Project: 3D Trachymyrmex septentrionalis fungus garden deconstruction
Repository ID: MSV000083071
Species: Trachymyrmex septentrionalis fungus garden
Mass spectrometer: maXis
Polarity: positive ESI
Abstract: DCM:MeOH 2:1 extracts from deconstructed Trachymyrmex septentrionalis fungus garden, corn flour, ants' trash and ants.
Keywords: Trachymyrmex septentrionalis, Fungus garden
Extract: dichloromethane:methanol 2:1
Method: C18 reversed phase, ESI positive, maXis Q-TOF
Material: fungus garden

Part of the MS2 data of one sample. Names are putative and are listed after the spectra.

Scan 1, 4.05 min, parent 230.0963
- 113.0381 7
- 119.0126 7
- 126.0277 12
- 127.0331 100 C5H7N2S+
- 128.0350 11
- 144.0330 6
- 152.0102 10
- 153.0141 6
- 170.0705 8
- 186.1086 7
Scan 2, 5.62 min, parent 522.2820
- 123.1180 11 C9H15+
- 125.0677 8
- 135.0777 8
- 175.1430 14
- 184.0677 9
- 261.2187 8
- 337.2743 100 C21H37O3+
- 338.2745 27
- 357.2087 8 C22H29O4+
- 383.1752 12
Scan 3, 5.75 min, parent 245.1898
- 117.0683 6
- 124.0852 4
- 149.0979 5
- 159.0824 4
- 175.1120 46 C12H15O+ (loss of C5H10)
- 176.1182 10
- 187.1141 4
- 188.1213 10 C13H16O+•
- 189.1255 11
- 245.1903 100 precursor
Scan 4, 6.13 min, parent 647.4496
- 152.0803 16
- 181.0842 8 C8H14NaO3+
- 189.1248 100 C11H18NaO+
- 190.1277 16
- 220.1081 24
- 221.1141 21 C11H18NaO3+
- 317.2095 13 C18H30NaO3+
- 335.2195 95 C18H32NaO4+
- 336.2206 24
- 337.1690 7
Scan 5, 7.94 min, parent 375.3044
- 157.1021 27 C12H13+
- 195.1167 32 C15H15+
- 209.1341 37 C16H17+
- 223.1494 50 C17H19+
- 234.1365 36
- 235.1502 54 C18H19+
- 249.1639 100 C19H21+
- 250.1712 88 C19H22+•
- 251.1812 50 C19H23+
- 375.3036 78 precursor

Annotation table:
1 (230.0963): The ion is C9H16N3O2S+.
2 (522.2820): The ion is C24H45NO9P+. Likely class: Glycerophospholipids.
3 (245.1898): Ion C17H25O+, likely [M+H]+ of C17H24O; structure open.
4 (647.4496): The ion is C36H64NaO8+. Likely class: Fatty Acyls.
5 (375.3044): The ion is C28H39+.
